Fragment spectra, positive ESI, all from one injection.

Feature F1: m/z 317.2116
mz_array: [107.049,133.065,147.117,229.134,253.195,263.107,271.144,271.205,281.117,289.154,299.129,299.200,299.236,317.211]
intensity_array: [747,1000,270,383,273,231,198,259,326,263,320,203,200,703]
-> The ion is C20H29O3+. Confidence 0.99. RT = 3.6 min.
Peaks:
  107.049 C7H7O+
  133.065 C9H9O+
  147.117 C11H15+
  253.195 C19H25+
  271.205 C19H27O+
  299.200 C20H27O2+
  317.211 C20H29O3+ precursor

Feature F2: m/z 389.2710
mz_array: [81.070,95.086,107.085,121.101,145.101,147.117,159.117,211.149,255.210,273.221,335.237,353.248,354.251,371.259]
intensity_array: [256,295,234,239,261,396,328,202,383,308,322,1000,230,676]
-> The ion is C24H37O4+. Class: Steroids and steroid derivatives. Confidence 1.00. RT = 3.0 min.
Peaks:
  81.070 C6H9+
  95.086 C7H11+
  107.085 C8H11+
  121.101 C9H13+
  145.101 C11H13+
  147.117 C11H15+
  159.117 C12H15+
  211.149 C16H19+
  255.210 C19H27+
  273.221 C19H29O+
  335.237 C24H31O+
  353.248 C24H33O2+
  371.259 C24H35O3+

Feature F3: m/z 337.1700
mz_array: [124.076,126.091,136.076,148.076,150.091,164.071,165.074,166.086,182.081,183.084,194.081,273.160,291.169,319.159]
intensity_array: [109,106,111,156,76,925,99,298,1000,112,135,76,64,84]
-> No annotation. RT = 2.7 min

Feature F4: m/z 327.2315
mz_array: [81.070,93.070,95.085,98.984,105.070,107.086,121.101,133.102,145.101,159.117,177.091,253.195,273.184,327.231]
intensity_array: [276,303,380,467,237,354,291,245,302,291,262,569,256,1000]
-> The ion is C22H31O2+. Confidence 1.00. RT = 3.6 min.
Peaks:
  81.070 C6H9+
  93.070 C7H9+
  95.085 C7H11+
  105.070 C8H9+
  107.086 C8H11+
  121.101 C9H13+
  133.102 C10H13+
  145.101 C11H13+
  159.117 C12H15+
  177.091 C11H13O2+
  253.195 C19H25+
  273.184 C18H25O2+
  327.231 C22H31O2+ precursor

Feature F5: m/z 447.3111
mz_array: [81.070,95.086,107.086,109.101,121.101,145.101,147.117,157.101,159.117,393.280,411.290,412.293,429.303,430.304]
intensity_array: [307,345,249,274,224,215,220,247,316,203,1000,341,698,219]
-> Level 3: related to the [M+H-H2O]+ ion of cholic acid, CC(CCC(=O)O)C1CCC2C3C(O)CC4CC(O)CCC4(C)C3CC(O)C12C, with +C3H4O (+56.0262 Da). Ion formula C27H43O5+. The link is tentative. RT = 3.4 min.
Peaks:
  81.070 C6H9+
  95.086 C7H11+
  107.086 C8H11+
  109.101 C8H13+
  121.101 C9H13+
  145.101 C11H13+
  147.117 C11H15+
  157.101 C12H13+
  159.117 C12H15+
  393.280 C27H37O2+
  411.290 C27H39O3+
  429.303 C27H41O4+

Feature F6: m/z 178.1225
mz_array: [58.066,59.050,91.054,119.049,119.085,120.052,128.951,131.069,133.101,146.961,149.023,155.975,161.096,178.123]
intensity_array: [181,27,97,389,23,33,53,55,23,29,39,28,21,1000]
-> The ion is C11H16NO+. Confidence 1.00. RT = 2.7 min.
Peaks:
  58.066 C3H8N+
  59.050 C3H7O+
  91.054 C7H7+
  119.049 C8H7O+
  119.085 C9H11+
  133.101 C10H13+
  161.096 C11H13O+
  178.123 C11H16NO+ precursor
Possible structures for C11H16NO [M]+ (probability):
  (2-formylphenyl)methyl-trimethylazanium, C[N+](C)(C)Cc1ccccc1C=O: 0.16
  trimethyl(phenacyl)azanium, C[N+](C)(C)CC(=O)c1ccccc1: 0.09
  (3-formylphenyl)methyl-trimethylazanium, C[N+](C)(C)Cc1cccc(C=O)c1: 0.06
  not listed: 0.69

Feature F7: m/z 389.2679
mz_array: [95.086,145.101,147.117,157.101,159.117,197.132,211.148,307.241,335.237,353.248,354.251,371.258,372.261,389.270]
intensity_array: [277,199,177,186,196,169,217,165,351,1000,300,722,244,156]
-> The ion is C24H37O4+. Class: Steroids and steroid derivatives. Confidence 1.00. RT = 3.6 min.
Peaks:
  95.086 C7H11+
  145.101 C11H13+
  147.117 C11H15+
  157.101 C12H13+
  159.117 C12H15+
  197.132 C15H17+
  211.148 C16H19+
  307.241 C23H31+
  335.237 C24H31O+
  353.248 C24H33O2+
  371.258 C24H35O3+
  389.270 C24H37O4+ precursor

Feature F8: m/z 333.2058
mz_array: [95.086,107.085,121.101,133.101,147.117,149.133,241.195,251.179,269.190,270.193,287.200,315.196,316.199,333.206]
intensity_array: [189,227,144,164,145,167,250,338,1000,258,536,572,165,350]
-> Likely formula C20H28O4 ([M+H]+, ion C20H29O4+). Confidence 0.91. RT = 3.8 min.
Peaks:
  95.086 C7H11+
  107.085 C8H11+
  121.101 C9H13+
  133.101 C10H13+
  147.117 C11H15+
  149.133 C11H17+
  241.195 C18H25+
  251.179 C19H23+
  269.190 C19H25O+
  287.200 C19H27O2+
  315.196 C20H27O3+
  333.206 C20H29O4+ precursor

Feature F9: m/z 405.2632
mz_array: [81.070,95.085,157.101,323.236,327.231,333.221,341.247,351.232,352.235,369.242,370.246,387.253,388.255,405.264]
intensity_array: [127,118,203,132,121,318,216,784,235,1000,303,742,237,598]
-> Likely formula C24H36O5 ([M+H]+, ion C24H37O5+). Confidence 0.83. RT = 3.8 min.
Peaks:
  81.070 C6H9+
  95.085 C7H11+
  157.101 C12H13+
  323.236 C23H31O+
  327.231 C22H31O2+
  333.221 C24H29O+
  341.247 C23H33O2+
  351.232 C24H31O2+
  369.242 C24H33O3+
  387.253 C24H35O4+
  405.264 C24H37O5+ precursor
Possible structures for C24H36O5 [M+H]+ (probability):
  6,7-diketolithocholic acid, CC(CCC(=O)O)C1CCC2C3C(=O)C(=O)C4CC(O)CCC4(C)C3CCC12C: 0.05
  3alpha,12alpha-Dihydroxy-6-oxo-5beta-chol-7-en-24-oic Acid, CC(CCC(=O)O)C1CCC2C3=CC(=O)C4CC(O)CCC4(C)C3CC(O)C21C: 0.04
  2beta,3beta-Dihydroxy-6-oxo-5alpha-chol-7-en-24-oic acid, CC(CCC(=O)O)C1CCC2C3=CC(=O)C4CC(O)C(O)CC4(C)C3CCC21C: 0.03
  not listed: 0.88

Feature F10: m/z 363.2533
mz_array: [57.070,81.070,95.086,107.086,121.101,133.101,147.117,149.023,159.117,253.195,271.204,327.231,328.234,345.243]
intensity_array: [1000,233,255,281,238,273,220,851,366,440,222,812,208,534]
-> The ion is C22H35O4+. Class: Steroids and steroid derivatives. Confidence 1.00. RT = 3.6 min.
Peaks:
  57.070 C4H9+
  81.070 C6H9+
  95.086 C7H11+
  107.086 C8H11+
  121.101 C9H13+
  133.101 C10H13+
  147.117 C11H15+
  149.023 C8H5O3+
  159.117 C12H15+
  253.195 C19H25+
  271.204 C19H27O+
  327.231 C22H31O2+
  345.243 C22H33O3+

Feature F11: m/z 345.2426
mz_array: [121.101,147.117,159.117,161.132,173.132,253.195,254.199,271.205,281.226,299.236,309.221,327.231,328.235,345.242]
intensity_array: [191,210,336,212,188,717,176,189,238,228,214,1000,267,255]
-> The ion is C22H33O3+. Confidence 1.00. RT = 3.4 min.
Peaks:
  121.101 C9H13+
  147.117 C11H15+
  159.117 C12H15+
  161.132 C12H17+
  173.132 C13H17+
  253.195 C19H25+
  271.205 C19H27O+
  281.226 C21H29+
  299.236 C21H31O+
  309.221 C22H29O+
  327.231 C22H31O2+
  345.242 C22H33O3+ precursor

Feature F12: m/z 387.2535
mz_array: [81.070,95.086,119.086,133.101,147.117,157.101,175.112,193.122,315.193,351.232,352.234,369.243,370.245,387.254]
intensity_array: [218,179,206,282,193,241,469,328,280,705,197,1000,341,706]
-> The ion is C24H35O4+. Confidence 0.98. RT = 3.1 min.
Peaks:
  81.070 C6H9+
  95.086 C7H11+
  119.086 C9H11+
  133.101 C10H13+
  147.117 C11H15+
  157.101 C12H13+
  175.112 C12H15O+
  193.122 C12H17O2+
  351.232 C24H31O2+
  369.243 C24H33O3+
  387.254 C24H35O4+ precursor

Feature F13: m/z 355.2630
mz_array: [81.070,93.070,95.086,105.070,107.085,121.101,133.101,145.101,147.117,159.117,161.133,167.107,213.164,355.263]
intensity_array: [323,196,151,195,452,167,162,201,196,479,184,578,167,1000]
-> The ion is C24H35O2+. Possibly formed in the source. Confidence 1.00. RT = 3.5 min.
Peaks:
  81.070 C6H9+
  93.070 C7H9+
  95.086 C7H11+
  105.070 C8H9+
  107.085 C8H11+
  121.101 C9H13+
  133.101 C10H13+
  145.101 C11H13+
  147.117 C11H15+
  159.117 C12H15+
  161.133 C12H17+
  167.107 C10H15O2+
  213.164 C16H21+
  355.263 C24H35O2+ precursor

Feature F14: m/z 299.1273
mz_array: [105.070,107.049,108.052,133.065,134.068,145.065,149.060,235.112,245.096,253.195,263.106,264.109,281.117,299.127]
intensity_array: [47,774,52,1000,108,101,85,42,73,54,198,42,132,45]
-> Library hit: Enterolactone; C18H18O4; [M+H]+; c1c(O)cccc1CC1COC(=O)C1Cc1cccc(O)c1. (Furanoid lignans). RT = 3.0 min.
Peaks:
  105.070 C8H9+
  107.049 C7H7O+ (piece *Cc1cccc(O)c1)
  133.065 C9H9O+
  145.065 C10H9O+
  149.060 C9H9O2+
  235.112 C17H15O+
  245.096 C18H13O+
  263.106 C18H15O2+
  281.117 C18H17O3+
  299.127 C18H19O4+ precursor

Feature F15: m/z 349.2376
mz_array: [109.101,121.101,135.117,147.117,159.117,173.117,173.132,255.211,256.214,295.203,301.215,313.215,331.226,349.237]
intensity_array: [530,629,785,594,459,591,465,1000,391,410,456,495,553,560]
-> Likely formula C21H32O4 ([M+H]+, ion C21H33O4+). Confidence 0.81. RT = 3.8 min.
Peaks:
  109.101 C8H13+
  121.101 C9H13+
  135.117 C10H15+
  147.117 C11H15+
  159.117 C12H15+
  173.117 C9H17O3+
  173.132 C13H17+
  255.211 C19H27+
  301.215 C20H29O2+
  313.215 C21H29O2+
  331.226 C21H31O3+
  349.237 C21H33O4+ precursor

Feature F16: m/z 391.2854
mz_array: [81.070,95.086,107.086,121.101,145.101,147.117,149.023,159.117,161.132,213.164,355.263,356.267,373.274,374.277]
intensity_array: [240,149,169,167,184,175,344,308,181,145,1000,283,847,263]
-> The ion is C24H39O4+. Confidence 1.00. RT = 3.4 min.
Peaks:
  81.070 C6H9+
  95.086 C7H11+
  107.086 C8H11+
  121.101 C9H13+
  145.101 C11H13+
  147.117 C11H15+
  149.023 C8H5O3+
  159.117 C12H15+
  161.132 C12H17+
  213.164 C16H21+
  355.263 C24H35O2+
  373.274 C24H37O3+

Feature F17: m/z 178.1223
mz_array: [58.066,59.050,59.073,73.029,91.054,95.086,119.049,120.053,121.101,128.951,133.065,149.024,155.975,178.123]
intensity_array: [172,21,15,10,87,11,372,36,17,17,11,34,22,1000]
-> The ion is C11H16NO+. Confidence 1.00. RT = 3.8 min.
Peaks:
  58.066 C3H8N+
  59.050 C3H7O+
  91.054 C7H7+
  119.049 C8H7O+
  121.101 C9H13+
  178.123 C11H16NO+ precursor
Possible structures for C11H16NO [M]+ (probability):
  (3-formylphenyl)methyl-trimethylazanium, C[N+](C)(C)Cc1cccc(C=O)c1: 0.31
  (2-formylphenyl)methyl-trimethylazanium, C[N+](C)(C)Cc1ccccc1C=O: 0.27
  trimethyl(phenacyl)azanium, C[N+](C)(C)CC(=O)c1ccccc1: 0.16
  (4-formylphenyl)methyl-trimethylazanium, C[N+](C)(C)Cc1ccc(C=O)cc1: 0.04
  not listed: 0.22

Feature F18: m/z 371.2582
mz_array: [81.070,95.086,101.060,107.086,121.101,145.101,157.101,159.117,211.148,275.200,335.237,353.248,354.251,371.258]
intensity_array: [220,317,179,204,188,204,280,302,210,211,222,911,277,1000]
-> The ion is C24H35O3+. Class: Steroids and steroid derivatives. Confidence 1.00. RT = 3.6 min.
Peaks:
  81.070 C6H9+
  95.086 C7H11+
  101.060 C5H9O2+
  107.086 C8H11+
  121.101 C9H13+
  145.101 C11H13+
  157.101 C12H13+
  159.117 C12H15+
  211.148 C16H19+
  275.200 C18H27O2+
  335.237 C24H31O+
  353.248 C24H33O2+
  371.258 C24H35O3+ precursor

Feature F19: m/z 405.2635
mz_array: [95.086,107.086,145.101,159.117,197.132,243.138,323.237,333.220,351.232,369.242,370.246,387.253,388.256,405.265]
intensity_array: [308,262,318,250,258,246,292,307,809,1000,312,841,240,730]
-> The ion is C24H37O5+. Confidence 1.00. RT = 3.4 min.
Peaks:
  95.086 C7H11+
  107.086 C8H11+
  145.101 C11H13+
  159.117 C12H15+
  197.132 C15H17+
  243.138 C16H19O2+
  323.237 C23H31O+
  333.220 C24H29O+
  351.232 C24H31O2+
  369.242 C24H33O3+
  387.253 C24H35O4+
  405.265 C24H37O5+ precursor

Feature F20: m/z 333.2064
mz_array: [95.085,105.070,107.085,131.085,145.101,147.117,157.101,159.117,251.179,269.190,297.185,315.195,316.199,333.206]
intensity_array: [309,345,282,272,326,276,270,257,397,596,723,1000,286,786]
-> Likely formula C20H28O4 ([M+H]+, ion C20H29O4+). Confidence 0.74. RT = 3.2 min.
Peaks:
  95.085 C7H11+
  105.070 C8H9+
  107.085 C8H11+
  131.085 C10H11+
  145.101 C11H13+
  147.117 C11H15+
  157.101 C12H13+
  159.117 C12H15+
  251.179 C19H23+
  269.190 C19H25O+
  297.185 C20H25O2+
  315.195 C20H27O3+
  333.206 C20H29O4+ precursor

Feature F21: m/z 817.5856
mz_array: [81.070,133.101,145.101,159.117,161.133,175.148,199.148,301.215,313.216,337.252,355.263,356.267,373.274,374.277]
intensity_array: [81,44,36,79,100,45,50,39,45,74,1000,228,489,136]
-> The ion is C48H81O10+. Class: Steroids and steroid derivatives. Confidence 1.00. RT = 3.7 min.
Peaks:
  81.070 C6H9+
  133.101 C10H13+
  159.117 C12H15+
  161.133 C12H17+
  175.148 C13H19+
  199.148 C15H19+
  313.216 C21H29O2+
  337.252 C24H33O+
  355.263 C24H35O2+
  373.274 C24H37O3+
Possible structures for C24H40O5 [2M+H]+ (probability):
  cholic acid, CC(CCC(=O)O)C1CCC2C3C(O)CC4CC(O)CCC4(C)C3CC(O)C12C: 0.30
  not listed: 0.70

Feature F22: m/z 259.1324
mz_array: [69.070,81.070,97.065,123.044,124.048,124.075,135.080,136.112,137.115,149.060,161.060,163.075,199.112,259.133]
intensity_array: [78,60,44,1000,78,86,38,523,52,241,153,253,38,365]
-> The ion is C16H19O3+. Confidence 0.99. RT = 3.1 min.
Peaks:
  69.070 C5H9+
  81.070 C6H9+
  97.065 C6H9O+
  123.044 C7H7O2+
  149.060 C9H9O2+
  161.060 C10H9O2+
  163.075 C10H11O2+
  259.133 C16H19O3+ precursor

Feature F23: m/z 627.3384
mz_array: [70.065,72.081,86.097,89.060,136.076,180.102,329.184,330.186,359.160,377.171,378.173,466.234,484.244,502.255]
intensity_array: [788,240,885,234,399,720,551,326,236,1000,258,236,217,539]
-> Likely formula C33H46N4O8 ([M+H]+, ion C33H47N4O8+). Confidence 0.93. RT = 3.5 min.
Peaks:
  70.065 C4H8N+
  72.081 C4H10N+
  86.097 C5H12N+
  136.076 C8H10NO+
  180.102 C10H14NO2+
  359.160 C19H23N2O5+
  377.171 C19H25N2O6+
  466.234 C26H32N3O5+
  484.244 C26H34N3O6+
  502.255 C26H36N3O7+

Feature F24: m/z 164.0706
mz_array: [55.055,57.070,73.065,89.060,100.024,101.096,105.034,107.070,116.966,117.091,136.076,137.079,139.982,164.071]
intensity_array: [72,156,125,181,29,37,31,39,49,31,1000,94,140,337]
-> The ion is C9H10NO2+. Confidence 1.00. RT = 2.6 min.
Peaks:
  55.055 C4H7+
  136.076 C8H10NO+
  164.071 C9H10NO2+ precursor
Possible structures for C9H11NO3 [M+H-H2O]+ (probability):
  Tyrosine, NC(Cc1ccc(O)cc1)C(=O)O: 0.15
  not listed: 0.85

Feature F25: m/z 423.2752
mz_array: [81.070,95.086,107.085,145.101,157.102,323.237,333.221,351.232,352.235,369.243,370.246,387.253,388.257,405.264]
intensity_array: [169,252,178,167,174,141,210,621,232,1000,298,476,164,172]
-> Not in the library, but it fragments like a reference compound (CC(CCC(=O)O)C1CCC2C3C(=O)C(O)C4CC(O)CCC4(C)C3CCC12C) offset by +15.9949 = +O. Likely C24H38O6, observed as [M+H]+. The formula is firmer than the structure. RT = 3.1 min.
Peaks:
  81.070 C6H9+
  95.086 C7H11+
  107.085 C8H11+
  145.101 C11H13+
  157.102 C12H13+
  323.237 C23H31O+
  333.221 C24H29O+
  351.232 C24H31O2+
  369.243 C24H33O3+
  387.253 C24H35O4+
  405.264 C24H37O5+

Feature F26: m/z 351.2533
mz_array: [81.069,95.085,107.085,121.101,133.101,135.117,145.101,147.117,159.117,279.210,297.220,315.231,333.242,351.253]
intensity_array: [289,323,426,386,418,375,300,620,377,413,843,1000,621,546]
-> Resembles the [M+H-H2O]+ spectrum of aphidicolin (CC1(CO)C(O)CCC2(C)C1CCC1CC3CC12CCC3(O)CO, m/z 321.2424); the precursor differs by +CH2O. Ion formula C21H35O4+. The link is tentative. RT = 3.4 min.
Peaks:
  81.069 C6H9+
  95.085 C7H11+
  107.085 C8H11+
  121.101 C9H13+
  133.101 C10H13+
  135.117 C10H15+
  145.101 C11H13+
  147.117 C11H15+
  159.117 C12H15+
  297.220 C21H29O+
  315.231 C21H31O2+
  333.242 C21H33O3+
  351.253 C21H35O4+ precursor

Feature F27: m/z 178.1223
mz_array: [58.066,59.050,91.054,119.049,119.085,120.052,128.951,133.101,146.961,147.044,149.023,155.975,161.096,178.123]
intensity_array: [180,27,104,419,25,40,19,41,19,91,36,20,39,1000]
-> The ion is C11H16NO+. Confidence 1.00. RT = 3.3 min.
Peaks:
  58.066 C3H8N+
  59.050 C3H7O+
  91.054 C7H7+
  119.049 C8H7O+
  119.085 C9H11+
  133.101 C10H13+
  161.096 C11H13O+
  178.123 C11H16NO+ precursor
Possible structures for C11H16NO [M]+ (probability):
  (2-formylphenyl)methyl-trimethylazanium, C[N+](C)(C)Cc1ccccc1C=O: 0.16
  trimethyl(phenacyl)azanium, C[N+](C)(C)CC(=O)c1ccccc1: 0.09
  (3-formylphenyl)methyl-trimethylazanium, C[N+](C)(C)Cc1cccc(C=O)c1: 0.06
  not listed: 0.69

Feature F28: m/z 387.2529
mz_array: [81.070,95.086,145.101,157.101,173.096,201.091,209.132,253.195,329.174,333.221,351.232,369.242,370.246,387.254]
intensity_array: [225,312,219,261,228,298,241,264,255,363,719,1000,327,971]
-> The ion is C24H35O4+. Confidence 0.99. RT = 3.4 min.
Peaks:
  81.070 C6H9+
  95.086 C7H11+
  145.101 C11H13+
  157.101 C12H13+
  173.096 C12H13O+
  201.091 C13H13O2+
  209.132 C16H17+
  253.195 C19H25+
  329.174 C20H25O4+
  333.221 C24H29O+
  351.232 C24H31O2+
  369.242 C24H33O3+
  387.254 C24H35O4+ precursor

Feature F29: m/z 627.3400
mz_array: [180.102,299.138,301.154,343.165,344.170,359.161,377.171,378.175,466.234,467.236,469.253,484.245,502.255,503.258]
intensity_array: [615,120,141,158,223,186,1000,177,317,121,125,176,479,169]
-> Likely formula C33H46N4O8 ([M+H]+, ion C33H47N4O8+). Class: Tetrapyrroles and derivatives. Confidence 0.95. RT = 3.3 min.
Peaks:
  180.102 C10H14NO2+
  299.138 C17H19N2O3+
  301.154 C17H21N2O3+
  343.165 C19H23N2O4+
  344.170 C16H26NO7+
  359.161 C19H23N2O5+
  377.171 C19H25N2O6+
  466.234 C26H32N3O5+
  469.253 C23H37N2O8+
  484.245 C26H34N3O6+
  502.255 C26H36N3O7+

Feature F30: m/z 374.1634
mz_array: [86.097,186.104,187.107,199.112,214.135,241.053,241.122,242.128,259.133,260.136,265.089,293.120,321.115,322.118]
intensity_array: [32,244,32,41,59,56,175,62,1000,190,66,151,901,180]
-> Likely formula C17H24O6S ([M+NH4]+, ion C17H28NO6S+). Confidence 0.95. RT = 2.7 min.
Peaks:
  186.104 C13H14O+•
  199.112 C14H15O+
  241.053 C11H13O4S+
  241.122 C16H17O2+
  259.133 C16H19O3+
  265.089 C14H17O3S+
  293.120 C16H21O3S+
  321.115 C17H21O4S+

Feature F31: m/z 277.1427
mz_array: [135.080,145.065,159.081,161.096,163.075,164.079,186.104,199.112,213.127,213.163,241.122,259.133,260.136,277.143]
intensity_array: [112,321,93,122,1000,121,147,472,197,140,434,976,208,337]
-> The ion is C16H21O4+. Confidence 1.00. RT = 2.8 min.
Peaks:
  135.080 C9H11O+
  145.065 C10H9O+
  159.081 C11H11O+
  161.096 C11H13O+
  163.075 C10H11O2+
  186.104 C13H14O+•
  199.112 C14H15O+
  213.127 C15H17O+
  241.122 C16H17O2+
  259.133 C16H19O3+
  277.143 C16H21O4+ precursor

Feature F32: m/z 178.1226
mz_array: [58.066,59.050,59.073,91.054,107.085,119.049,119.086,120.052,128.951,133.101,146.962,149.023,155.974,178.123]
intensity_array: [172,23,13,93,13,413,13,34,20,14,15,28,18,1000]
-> The ion is C11H16NO+. Confidence 1.00. RT = 3.6 min.
Peaks:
  58.066 C3H8N+
  59.050 C3H7O+
  91.054 C7H7+
  119.049 C8H7O+
  178.123 C11H16NO+ precursor
Possible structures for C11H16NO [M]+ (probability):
  (3-formylphenyl)methyl-trimethylazanium, C[N+](C)(C)Cc1cccc(C=O)c1: 0.31
  (2-formylphenyl)methyl-trimethylazanium, C[N+](C)(C)Cc1ccccc1C=O: 0.27
  trimethyl(phenacyl)azanium, C[N+](C)(C)CC(=O)c1ccccc1: 0.16
  (4-formylphenyl)methyl-trimethylazanium, C[N+](C)(C)Cc1ccc(C=O)cc1: 0.04
  not listed: 0.22

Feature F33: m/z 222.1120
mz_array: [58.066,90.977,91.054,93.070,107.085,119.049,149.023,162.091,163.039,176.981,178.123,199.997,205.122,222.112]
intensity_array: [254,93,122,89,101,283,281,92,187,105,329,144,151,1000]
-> The ion is C12H16NO3+. Confidence 1.00. RT = 2.8 min.
Peaks:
  58.066 C3H8N+
  91.054 C7H7+
  93.070 C7H9+
  107.085 C8H11+
  119.049 C8H7O+
  149.023 C8H5O3+
  162.091 C10H12NO+
  163.039 C9H7O3+
  178.123 C11H16NO+
  222.112 C12H16NO3+ precursor

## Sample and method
Sample origin: Rattus norvegicus
Instrument: Q Exactive
Preparation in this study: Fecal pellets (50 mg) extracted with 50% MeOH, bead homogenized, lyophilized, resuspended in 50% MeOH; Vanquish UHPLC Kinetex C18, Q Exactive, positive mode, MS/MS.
Material: feces
Study: ONR RatStudy
